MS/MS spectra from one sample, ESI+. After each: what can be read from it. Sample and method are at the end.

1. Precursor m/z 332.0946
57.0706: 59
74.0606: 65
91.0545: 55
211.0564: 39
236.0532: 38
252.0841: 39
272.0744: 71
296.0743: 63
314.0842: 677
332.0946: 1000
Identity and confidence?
Tentative: N-acetylneuraminate (C11H19NO9, [M+Na]+), CC(=O)NC1C(O)CC(O)(C(=O)O)OC1C(O)C(O)CO, or a close isomer. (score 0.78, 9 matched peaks). tR 338 s.
Peak assignments: 252.0841: C10H15NNaO5+ | 272.0744: C9H15NNaO7+ | 314.0842: C11H17NNaO8+ | 332.0946: precursor

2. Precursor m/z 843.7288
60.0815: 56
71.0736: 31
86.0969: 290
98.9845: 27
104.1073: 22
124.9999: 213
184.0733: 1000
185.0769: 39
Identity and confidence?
[M+H]+ of SM 44:1;O2, C49H99N2O6P (rule-based lipid annotation). Sum composition; the individual chains are not resolved. tR 338 s.
Peak assignments: 60.0815: C3H10N+ | 86.0969: C5H12N+ | 124.9999: C2H6O4P+ | 184.0733: C5H15NO4P+

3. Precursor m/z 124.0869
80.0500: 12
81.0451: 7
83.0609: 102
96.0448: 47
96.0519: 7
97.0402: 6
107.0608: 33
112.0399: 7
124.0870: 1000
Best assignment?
Ion formula C6H10N3+; adduct and structure open. Class: Diazines. (p = 1.00). tR 339 s.
Peak assignments: 80.0500: C5H6N+ | 81.0451: C4H5N2+ | 83.0609: C4H7N2+ | 107.0608: C6H7N2+ | 124.0870: precursor

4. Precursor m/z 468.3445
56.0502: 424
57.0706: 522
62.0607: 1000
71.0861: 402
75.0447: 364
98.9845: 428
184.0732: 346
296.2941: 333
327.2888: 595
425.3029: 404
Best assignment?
Ion formula C23H51NO6P+; adduct and structure open. (p = 1.00). tR 339 s.
Peak assignments: 56.0502: C3H6N+ | 57.0706: C4H9+ | 62.0607: C2H8NO+ | 71.0861: C5H11+ | 75.0447: C3H7O2+ | 98.9845: H4O4P+ | 184.0732: C5H15NO4P+ | 425.3029: C21H46O6P+

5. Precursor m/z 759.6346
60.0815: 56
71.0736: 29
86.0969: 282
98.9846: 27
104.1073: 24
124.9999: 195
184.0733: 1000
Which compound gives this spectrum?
Level 3: SM 38:1;O2 | C43H87N2O6P | [M+H]+. Sum composition; the individual chains are not resolved. tR 340 s.
Peak assignments: 60.0815: C3H10N+ | 86.0969: C5H12N+ | 124.9999: C2H6O4P+ | 184.0733: C5H15NO4P+

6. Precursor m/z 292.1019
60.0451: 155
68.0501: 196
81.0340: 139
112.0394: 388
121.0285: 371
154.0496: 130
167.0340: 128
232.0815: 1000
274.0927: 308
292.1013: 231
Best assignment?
Ion formula C11H18NO8+; adduct and structure open. (p = 1.00). tR 342 s.
Peak assignments: 60.0451: C2H6NO+ | 68.0501: C4H6N+ | 81.0340: C5H5O+ | 112.0394: C5H6NO2+ | 121.0285: C7H5O2+ | 154.0496: C7H8NO3+ | 167.0340: C8H7O4+ | 232.0815: C9H14NO6+ | 274.0927: C11H16NO7+ | 292.1013: precursor

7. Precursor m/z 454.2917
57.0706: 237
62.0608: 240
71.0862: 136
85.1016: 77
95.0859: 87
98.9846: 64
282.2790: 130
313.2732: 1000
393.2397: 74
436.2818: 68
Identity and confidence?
lysophosphatidylethanolamine; LPE 16:0; C21H44NO7P; [M+H]+. tR 344 s.
Peak assignments: 57.0706: C4H9+ | 62.0608: C2H8NO+ | 71.0862: C5H11+ | 85.1016: C6H13+ | 95.0859: C7H11+ | 98.9846: H4O4P+ | 282.2790: C18H36NO+ | 393.2397: C19H38O6P+ | 436.2818: C21H43NO6P+

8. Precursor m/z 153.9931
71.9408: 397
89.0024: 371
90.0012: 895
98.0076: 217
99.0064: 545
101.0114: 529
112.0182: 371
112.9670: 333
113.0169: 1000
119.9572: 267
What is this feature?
Not annotated. tR 344 s.

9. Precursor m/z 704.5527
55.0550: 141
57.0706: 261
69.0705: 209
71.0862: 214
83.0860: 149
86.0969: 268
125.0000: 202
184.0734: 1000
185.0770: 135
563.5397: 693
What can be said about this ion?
Ion formula C39H79NO7P+; adduct and structure open. (p = 0.93). tR 344 s.
Peak assignments: 55.0550: C4H7+ | 57.0706: C4H9+ | 69.0705: C5H9+ | 71.0862: C5H11+ | 83.0860: C6H11+ | 86.0969: C5H12N+ | 125.0000: C2H6O4P+ | 184.0734: C5H15NO4P+ | 563.5397: C37H71O3+

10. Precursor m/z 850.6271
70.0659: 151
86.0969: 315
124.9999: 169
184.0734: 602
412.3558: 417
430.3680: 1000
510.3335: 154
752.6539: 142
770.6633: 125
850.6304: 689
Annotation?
The ion is best explained as C49H89NO8P+. tR 344 s.
Peak assignments: 70.0659: C4H8N+ | 86.0969: C5H12N+ | 124.9999: C2H6O4P+ | 184.0734: C5H15NO4P+ | 430.3680: C28H48NO2+ | 850.6304: precursor

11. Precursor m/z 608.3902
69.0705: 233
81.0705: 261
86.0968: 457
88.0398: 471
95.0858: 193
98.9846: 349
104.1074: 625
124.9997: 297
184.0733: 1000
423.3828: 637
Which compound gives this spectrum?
Ion formula C30H59NO9P+; adduct and structure open. Class: Glycerophospholipids. (p = 0.93). tR 346 s.
Peak assignments: 69.0705: C5H9+ | 81.0705: C6H9+ | 86.0968: C5H12N+ | 88.0398: C3H6NO2+ | 95.0858: C7H11+ | 98.9846: H4O4P+ | 104.1074: C5H14NO+ | 124.9997: C2H6O4P+ | 184.0733: C5H15NO4P+ | 423.3828: C27H51O3+

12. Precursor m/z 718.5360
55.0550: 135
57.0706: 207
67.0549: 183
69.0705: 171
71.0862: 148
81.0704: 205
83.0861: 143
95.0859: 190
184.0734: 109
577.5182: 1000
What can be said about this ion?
Ion formula C39H77NO8P+; adduct and structure open. (p = 1.00). tR 348 s.
Peak assignments: 55.0550: C4H7+ | 57.0706: C4H9+ | 67.0549: C5H7+ | 69.0705: C5H9+ | 71.0862: C5H11+ | 81.0704: C6H9+ | 83.0861: C6H11+ | 95.0859: C7H11+ | 184.0734: C5H15NO4P+ | 577.5182: C37H69O4+

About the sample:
MS platform: Q Exactive Plus
Method: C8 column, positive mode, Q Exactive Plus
Run type: blank
Title: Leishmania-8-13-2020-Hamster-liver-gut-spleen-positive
